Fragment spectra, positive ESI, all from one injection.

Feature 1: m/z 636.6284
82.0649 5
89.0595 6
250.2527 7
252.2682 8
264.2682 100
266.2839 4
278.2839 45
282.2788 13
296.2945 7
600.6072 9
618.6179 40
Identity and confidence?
Level 3: Cer 41:1;O2 | C41H81NO3 | [M+H]+. Retention 10.1 min. Collision energy 35.
Peak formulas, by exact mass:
  618.6179 C41H80NO2+
  600.6072 C41H78NO+
  296.2945 C19H38NO+
  282.2788 C18H36NO+
  278.2839 C19H36N+
  264.2682 C18H34N+
  252.2682 C17H34N+
  250.2527 C17H32N+
  82.0649 C5H8N+

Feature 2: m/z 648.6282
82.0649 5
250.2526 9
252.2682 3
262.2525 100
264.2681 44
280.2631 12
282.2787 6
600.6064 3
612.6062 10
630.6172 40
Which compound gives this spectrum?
Lipid: Cer 42:2;O2 (C42H81NO3, [M+H]+). Sum composition; the individual chains are not resolved. Retention 10.0 min. Collision energy 35.
Peak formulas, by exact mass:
  630.6172 C42H80NO2+
  612.6062 C42H78NO+
  282.2787 C18H36NO+
  280.2631 C18H34NO+
  264.2681 C18H34N+
  262.2525 C18H32N+
  250.2526 C17H32N+
  82.0649 C5H8N+

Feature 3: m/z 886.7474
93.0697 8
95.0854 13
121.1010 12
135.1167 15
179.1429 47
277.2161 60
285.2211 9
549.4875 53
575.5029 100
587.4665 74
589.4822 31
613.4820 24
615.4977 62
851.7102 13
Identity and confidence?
Tentative composition C55H100NO7+. Retention 10.2 min. Collision energy 35.
Peak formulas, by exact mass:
  851.7102 C55H95O6+
  615.4977 C39H67O5+
  613.4820 C39H65O5+
  589.4822 C37H65O5+
  587.4665 C37H63O5+
  575.5029 C37H67O4+
  549.4875 C35H65O4+
  285.2211 C20H29O+
  277.2161 C18H29O2+
  179.1429 C12H19O+
  135.1167 C10H15+
  121.1010 C9H13+
  95.0854 C7H11+
  93.0697 C7H9+

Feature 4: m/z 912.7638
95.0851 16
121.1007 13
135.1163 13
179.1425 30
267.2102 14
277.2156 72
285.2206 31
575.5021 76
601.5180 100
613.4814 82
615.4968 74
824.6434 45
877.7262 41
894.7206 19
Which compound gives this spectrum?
The ion is C57H102NO7+. Class: Glycerolipids. (p = 0.92). Retention 10.3 min. Collision energy 35.
Peak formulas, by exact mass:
  877.7262 C57H97O6+
  615.4968 C39H67O5+
  613.4814 C39H65O5+
  601.5180 C39H69O4+
  575.5021 C37H67O4+
  285.2206 C20H29O+
  277.2156 C18H29O2+
  267.2102 C20H27+
  179.1425 C12H19O+
  135.1163 C10H15+
  121.1007 C9H13+
  95.0851 C7H11+

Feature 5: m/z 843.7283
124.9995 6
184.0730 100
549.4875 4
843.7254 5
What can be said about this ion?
SM 44:1;O2, C49H99N2O6P, [M+H]+; sphingomyelin by its class-specific fragments. Only the total of carbons and double bonds is known. Retention 10.2 min. Collision energy 35.
Peak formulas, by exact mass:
  843.7254 C49H100N2O6P+ (precursor)
  184.0730 C5H15NO4P+
  124.9995 C2H6O4P+

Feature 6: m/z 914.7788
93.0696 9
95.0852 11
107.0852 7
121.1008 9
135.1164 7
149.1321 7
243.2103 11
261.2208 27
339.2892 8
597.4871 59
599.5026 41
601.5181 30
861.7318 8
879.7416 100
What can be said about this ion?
Likely formula C57H100O7 ([M+NH4]+, ion C57H104NO7+). Class: Glycerolipids. (p = 0.96). Retention 10.1 min. Collision energy 35.
Peak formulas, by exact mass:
  879.7416 C57H99O6+
  861.7318 C57H97O5+
  601.5181 C39H69O4+
  599.5026 C39H67O4+
  597.4871 C39H65O4+
  339.2892 C21H39O3+
  261.2208 C18H29O+
  243.2103 C18H27+
  149.1321 C11H17+
  135.1164 C10H15+
  121.1008 C9H13+
  107.0852 C8H11+
  95.0852 C7H11+
  93.0696 C7H9+

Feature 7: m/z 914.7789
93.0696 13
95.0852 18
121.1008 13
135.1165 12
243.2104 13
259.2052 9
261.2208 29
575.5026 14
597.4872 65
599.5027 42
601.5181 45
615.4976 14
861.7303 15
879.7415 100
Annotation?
Likely formula C57H100O7 ([M+NH4]+, ion C57H104NO7+). Class: Glycerolipids. (p = 0.96). Retention 10.3 min. Collision energy 35.
Peak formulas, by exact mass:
  879.7415 C57H99O6+
  861.7303 C57H97O5+
  615.4976 C39H67O5+
  601.5181 C39H69O4+
  599.5027 C39H67O4+
  597.4872 C39H65O4+
  575.5026 C37H67O4+
  261.2208 C18H29O+
  259.2052 C18H27O+
  243.2104 C18H27+
  135.1165 C10H15+
  121.1008 C9H13+
  95.0852 C7H11+
  93.0696 C7H9+

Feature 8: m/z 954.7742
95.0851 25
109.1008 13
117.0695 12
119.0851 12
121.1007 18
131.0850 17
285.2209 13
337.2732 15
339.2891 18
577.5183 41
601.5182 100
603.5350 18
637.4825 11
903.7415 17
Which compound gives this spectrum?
The ion is C57H105NNaO8+. Another ion of the same compound would help confirm this. (p = 0.91). Retention 10.3 min. Collision energy 35.
Peak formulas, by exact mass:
  603.5350 C39H71O4+
  601.5182 C39H69O4+
  577.5183 C37H69O4+
  339.2891 C21H39O3+
  337.2732 C21H37O3+
  285.2209 C20H29O+
  131.0850 C10H11+
  121.1007 C9H13+
  119.0851 C9H11+
  117.0695 C9H9+
  109.1008 C8H13+
  95.0851 C7H11+

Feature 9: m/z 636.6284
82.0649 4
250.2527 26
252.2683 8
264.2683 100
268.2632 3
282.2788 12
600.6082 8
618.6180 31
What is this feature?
[M+H]+ of Cer 18:1;O2/23:0, C41H81NO3 (rule-based lipid annotation). Double-bond positions are not determined. Retention 10.3 min. Collision energy 35.
Peak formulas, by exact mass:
  618.6180 C41H80NO2+
  600.6082 C41H78NO+
  282.2788 C18H36NO+
  264.2683 C18H34N+
  252.2683 C17H34N+
  250.2527 C17H32N+
  82.0649 C5H8N+

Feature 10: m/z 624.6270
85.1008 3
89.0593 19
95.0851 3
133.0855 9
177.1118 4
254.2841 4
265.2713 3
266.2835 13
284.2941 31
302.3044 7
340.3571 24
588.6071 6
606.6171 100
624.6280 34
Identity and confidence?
C40H81NO3, seen as [M+H]+: Cer 40:0;O2. Retention 10.1 min. Collision energy 35.
Peak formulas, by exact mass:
  624.6280 C40H82NO3+ (precursor)
  606.6171 C40H80NO2+
  588.6071 C40H78NO+
  340.3571 C22H46NO+
  302.3044 C18H40NO2+
  284.2941 C18H38NO+
  266.2835 C18H36N+
  254.2841 C17H36N+
  95.0851 C7H11+

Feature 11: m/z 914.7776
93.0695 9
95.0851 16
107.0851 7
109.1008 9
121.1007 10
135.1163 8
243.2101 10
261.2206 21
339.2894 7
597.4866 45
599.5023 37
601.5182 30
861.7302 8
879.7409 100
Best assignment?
Likely formula C57H100O7 ([M+NH4]+, ion C57H104NO7+). (p = 0.96). Retention 10.0 min. Collision energy 35.
Peak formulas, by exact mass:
  879.7409 C57H99O6+
  861.7302 C57H97O5+
  601.5182 C39H69O4+
  599.5023 C39H67O4+
  597.4866 C39H65O4+
  339.2894 C21H39O3+
  261.2206 C18H29O+
  243.2101 C18H27+
  135.1163 C10H15+
  121.1007 C9H13+
  109.1008 C8H13+
  107.0851 C8H11+
  95.0851 C7H11+
  93.0695 C7H9+

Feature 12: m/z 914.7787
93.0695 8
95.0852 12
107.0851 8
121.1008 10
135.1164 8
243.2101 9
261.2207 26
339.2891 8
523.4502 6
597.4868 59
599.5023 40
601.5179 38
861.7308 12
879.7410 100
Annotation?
Likely formula C57H100O7 ([M+NH4]+, ion C57H104NO7+). Class: Glycerolipids. (p = 0.96). Retention 10.1 min. Collision energy 35.
Peak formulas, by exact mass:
  879.7410 C57H99O6+
  861.7308 C57H97O5+
  601.5179 C39H69O4+
  599.5023 C39H67O4+
  597.4868 C39H65O4+
  523.4502 C36H59O2+
  339.2891 C21H39O3+
  261.2207 C18H29O+
  243.2101 C18H27+
  135.1164 C10H15+
  121.1008 C9H13+
  107.0851 C8H11+
  95.0852 C7H11+
  93.0695 C7H9+

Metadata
Species: Homo sapiens
MS platform: Obitrap ID-X Tribrid
Sample metadata: decomposition stage: Fresh; method: reversed-phase C18, positive ESI, lipidomics; clinical group: deceased body donor; time: 2-10 days (fresh, pre-placement); material: tibial bone
Study: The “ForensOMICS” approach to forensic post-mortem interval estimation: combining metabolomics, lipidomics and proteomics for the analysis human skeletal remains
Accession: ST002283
